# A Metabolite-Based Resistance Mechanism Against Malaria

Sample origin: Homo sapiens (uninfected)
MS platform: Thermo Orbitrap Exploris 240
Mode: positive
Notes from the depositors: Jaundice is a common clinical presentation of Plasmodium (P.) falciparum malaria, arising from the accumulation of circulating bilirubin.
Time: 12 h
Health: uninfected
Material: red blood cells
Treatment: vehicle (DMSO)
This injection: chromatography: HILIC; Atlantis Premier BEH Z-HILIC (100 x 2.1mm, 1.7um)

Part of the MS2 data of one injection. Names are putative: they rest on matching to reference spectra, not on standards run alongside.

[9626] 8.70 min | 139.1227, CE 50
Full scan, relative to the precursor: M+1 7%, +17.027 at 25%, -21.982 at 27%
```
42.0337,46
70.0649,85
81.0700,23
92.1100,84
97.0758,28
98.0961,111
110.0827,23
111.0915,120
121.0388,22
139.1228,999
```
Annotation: The ion is C8H15N2+.
Peaks: 42.0337: C2H4N+ (C6H11N lost); 70.0649: C4H8N+ (C4H7N lost); 81.0700: C6H9+ (C2H6N2 lost); 97.0758: C5H9N2+ (C3H6 lost); 98.0961: C6H12N+ (C2H3N lost); 111.0915: C6H11N2+ (C2H4 lost); 139.1228: precursor

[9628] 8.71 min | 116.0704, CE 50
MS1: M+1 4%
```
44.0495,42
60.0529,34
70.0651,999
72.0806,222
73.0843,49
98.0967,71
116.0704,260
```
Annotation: Proline, O=C(O)C1CCCN1; C5H9NO2, [M+H]+. No standard was run. Likely class: Carboxylic acids and derivatives.
Candidates for C5H9NO2 [M+H]+, with the chance of each: Proline, O=C(O)C1CCCN1: 95%; none of these: 5%
Peaks: 44.0495: C2H6N+ (C3H4O2 lost); 70.0651: C4H8N+ pyrrolinium (proline/pyrrolidine immonium); 72.0806: C4H10N+ (CO2 lost); 116.0704: precursor

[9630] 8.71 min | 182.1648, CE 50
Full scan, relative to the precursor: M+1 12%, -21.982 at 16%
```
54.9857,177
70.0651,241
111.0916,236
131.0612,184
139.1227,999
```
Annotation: C10H20N3+; most likely C10H19N3 as [M+H]+. No structure assigned.
Peaks: 70.0651: C4H8N+; 111.0916: C6H11N2+ (C4H9N lost); 139.1227: C8H15N2+ (C2H5N lost)

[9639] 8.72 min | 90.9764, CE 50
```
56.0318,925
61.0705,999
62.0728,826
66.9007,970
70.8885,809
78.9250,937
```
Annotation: No annotation.

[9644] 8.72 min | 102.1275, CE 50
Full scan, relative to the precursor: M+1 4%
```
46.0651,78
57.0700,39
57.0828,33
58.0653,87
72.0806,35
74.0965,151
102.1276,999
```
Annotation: The ion is C6H16N+. Likely class: Organonitrogen compounds.
Peaks: 46.0651: C2H8N+ (C4H8 lost); 57.0700: C4H9+ (C2H7N lost); 58.0653: C3H8N+ (C3H8 lost); 72.0806: C4H10N+ (C2H6 lost); 74.0965: C4H12N+ (C2H4 lost); 102.1276: precursor

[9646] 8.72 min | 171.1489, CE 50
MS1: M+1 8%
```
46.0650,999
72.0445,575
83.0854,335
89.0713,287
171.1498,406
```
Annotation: 3-Cyclohexyl-1,1-dimethylurea, CN(C)C(=O)NC1CCCCC1; C9H18N2O, [M+H]+. No standard was run. Likely class: Organic carbonic acids and derivatives.
Candidates for C9H18N2O [M+H]+, with the chance of each: 3-Cyclohexyl-1,1-dimethylurea, CN(C)C(=O)NC1CCCCC1: 91%; none of these: 9%
Peaks: 46.0650: C2H8N+; 72.0445: C3H6NO+ (C6H13N lost); 83.0854: C6H11+ (C3H8N2O lost); 89.0713: C3H9N2O+ (C6H10 lost); 171.1498: precursor

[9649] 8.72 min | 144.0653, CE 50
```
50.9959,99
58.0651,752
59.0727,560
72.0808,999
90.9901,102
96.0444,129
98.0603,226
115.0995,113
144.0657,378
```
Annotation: The ion is C6H10NO3+.
Peaks: 58.0651: C3H8N+ (C3H2O3 lost); 72.0808: C4H10N+ (C2O3 lost); 96.0444: C5H6NO+ (CH4O2 lost); 98.0603: C5H8NO+ (CH2O2 lost); 144.0657: precursor

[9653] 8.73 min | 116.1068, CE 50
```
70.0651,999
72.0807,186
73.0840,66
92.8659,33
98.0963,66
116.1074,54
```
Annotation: The ion is C6H14NO+.
Peaks: 70.0651: C4H8N+ (C2H6O lost); 72.0807: C4H10N+ (C2H4O lost); 98.0963: C6H12N+ (H2O lost); 116.1074: precursor

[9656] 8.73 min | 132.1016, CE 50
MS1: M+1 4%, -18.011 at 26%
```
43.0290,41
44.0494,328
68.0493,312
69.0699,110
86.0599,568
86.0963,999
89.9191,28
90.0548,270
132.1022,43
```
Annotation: The ion is C6H14NO2+. Likely class: Carboxylic acids and derivatives.
Peaks: 44.0494: C2H6N+ (C4H8O2 lost); 68.0493: C4H6N+ (C2H8O2 lost); 69.0699: C5H9+ (CH5NO2 lost); 86.0599: C4H8NO+ (C2H6O lost); 86.0963: C5H12N+ (CH2O2 lost); 90.0548: C3H8NO2+ (C3H6 lost); 132.1022: precursor

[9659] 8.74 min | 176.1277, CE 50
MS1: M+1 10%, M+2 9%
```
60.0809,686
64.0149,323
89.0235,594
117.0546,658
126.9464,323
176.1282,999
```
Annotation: The ion is C8H18NO3+.
Candidates for C8H18NO3 [M]+, with the chance of each: 2-ethoxycarbonyloxyethyl(trimethyl)azanium, CCOC(=O)OCC[N+](C)(C)C: 15%; none of these: 85%
Peaks: 60.0809: C3H10N+; 89.0235: C3H5O3+ (C5H13N lost); 117.0546: C5H9O3+ (C3H9N lost); 176.1282: precursor

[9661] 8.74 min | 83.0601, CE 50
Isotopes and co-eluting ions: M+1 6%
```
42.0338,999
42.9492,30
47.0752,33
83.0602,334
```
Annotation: The ion is C4H7N2+.
Peaks: 42.0338: C2H4N+ (C2H3N lost); 83.0602: precursor

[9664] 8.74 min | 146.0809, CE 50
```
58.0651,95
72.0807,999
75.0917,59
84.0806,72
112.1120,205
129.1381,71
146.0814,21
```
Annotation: C6H12NO3+; most likely C6H11NO3 as [M+H]+. No structure assigned. Likely class: Carboxylic acids and derivatives.
Peaks: 58.0651: C3H8N+ (C3H4O3 lost); 72.0807: C4H10N+ (C2H2O3 lost); 84.0806: C5H10N+ (CH2O3 lost); 146.0814: precursor

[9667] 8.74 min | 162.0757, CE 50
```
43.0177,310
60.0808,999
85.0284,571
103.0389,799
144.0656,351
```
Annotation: The ion is C6H12NO4+.
Candidates, with the chance of each: [(E)-2-acetyloxyethenyl] acetate, CC(=O)OC=COC(C)=O as [M+NH4]+: 5%; 3-aminoadipic acid, NC(CCC(=O)O)CC(=O)O as [M+H]+: 5%; none of these: 90%
Peaks: 43.0177: C2H3O+; 60.0808: C3H10N+; 85.0284: C4H5O2+ (C2H7NO2 lost); 103.0389: C4H7O3+ (C2H5NO lost); 144.0656: C6H10NO3+ (H2O lost)

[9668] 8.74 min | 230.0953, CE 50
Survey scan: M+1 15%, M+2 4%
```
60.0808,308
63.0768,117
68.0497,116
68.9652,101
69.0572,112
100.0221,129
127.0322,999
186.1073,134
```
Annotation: Neutral formula C9H15N3O2S ([M+H]+); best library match Ergothioneine, SMILES S=c1[nH]cc(CC(C(=O)[O-])[N+](C)(C)C)[nH]1. Belongs to Organic acids and derivatives / Carboxylic acids and derivatives.
Peaks: 60.0808: C3H10N+ protonated trimethylamine; 68.0497: C4H6N+; 100.0221: C4H6NS+; 127.0322: C5H7N2S+

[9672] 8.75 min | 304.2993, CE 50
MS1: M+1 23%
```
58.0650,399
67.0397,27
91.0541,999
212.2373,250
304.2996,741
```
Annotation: [M]+ of C21H38N: Benzododecinium, CCCCCCCCCCCC[N+](C)(C)Cc1ccccc1, or an isomer much like it. Likely class: Benzene and substituted derivatives.
Candidates for C21H38N [M]+, with the chance of each: Benzododecinium, CCCCCCCCCCCC[N+](C)(C)Cc1ccccc1: 97%; none of these: 3%
Peaks: 58.0650: C3H8N+; 91.0541: C7H7+; 212.2373: C14H30N+ (C7H8 lost); 304.2996: precursor

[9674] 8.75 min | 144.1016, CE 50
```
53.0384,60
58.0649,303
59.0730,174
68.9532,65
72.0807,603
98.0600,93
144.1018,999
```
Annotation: The ion is C7H14NO2+.
Candidates for C7H14NO2 [M]+, with the chance of each: trimethyl-(2-oxooxolan-3-yl)azanium, C[N+](C)(C)C1CCOC1=O: 8%; trimethyl(prop-2-enoyloxymethyl)azanium, C=CC(=O)OC[N+](C)(C)C: 4%; (2-ethenoxy-2-oxoethyl)-trimethylazanium, C=COC(=O)C[N+](C)(C)C: 4%; none of these: 84%
Peaks: 53.0384: C4H5+ (C3H9NO2 lost); 58.0649: C3H8N+ (C4H6O2 lost); 72.0807: C4H10N+ (C3H4O2 lost); 98.0600: C5H8NO+ (C2H6O lost); 144.1018: precursor

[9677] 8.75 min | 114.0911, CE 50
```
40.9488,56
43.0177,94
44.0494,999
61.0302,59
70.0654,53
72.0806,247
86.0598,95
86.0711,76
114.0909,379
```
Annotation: The ion is C6H12NO+.
Peaks: 43.0177: C2H3O+ (C4H9N lost); 44.0494: C2H6N+ (C4H6O lost); 70.0654: C4H8N+ (C2H4O lost); 72.0806: C4H10N+ (C2H2O lost); 86.0598: C4H8NO+ (C2H4 lost); 114.0909: precursor

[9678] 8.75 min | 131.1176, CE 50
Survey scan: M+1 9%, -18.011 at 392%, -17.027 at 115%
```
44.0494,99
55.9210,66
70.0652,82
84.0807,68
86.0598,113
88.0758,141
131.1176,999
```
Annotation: The ion is C6H15N2O+.
Peaks: 44.0494: C2H6N+ (C4H9NO lost); 70.0652: C4H8N+ (C2H7NO lost); 84.0807: C5H10N+ (CH5NO lost); 86.0598: C4H8NO+ (C2H7N lost); 88.0758: C4H10NO+ (C2H5N lost); 131.1176: precursor

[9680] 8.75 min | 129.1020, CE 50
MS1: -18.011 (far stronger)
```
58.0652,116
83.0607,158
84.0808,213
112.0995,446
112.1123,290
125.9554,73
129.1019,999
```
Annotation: The ion is C6H13N2O+.
Candidates for C6H12N2O [M+H]+, with the chance of each: 1-oxido-4-aza-1-azoniabicyclo[2.2.2]octane, [O-][N+]12CCN(CC1)CC2: 22%; 6-hydroxy-1,6-diazabicyclo[3.2.1]octane, ON1CN2CCCC1C2: 4%; none of these: 74%
Peaks: 58.0652: C3H8N+ (C3H5NO lost); 83.0607: C4H7N2+ (C2H6O lost); 84.0808: C5H10N+ (CH3NO lost); 129.1019: precursor

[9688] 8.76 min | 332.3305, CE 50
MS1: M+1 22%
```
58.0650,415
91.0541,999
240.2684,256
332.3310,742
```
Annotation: The ion is C23H42N+. Likely class: Benzene and substituted derivatives.
Peaks: 58.0650: C3H8N+; 91.0541: C7H7+; 240.2684: C16H34N+ (C7H8 lost); 332.3310: precursor
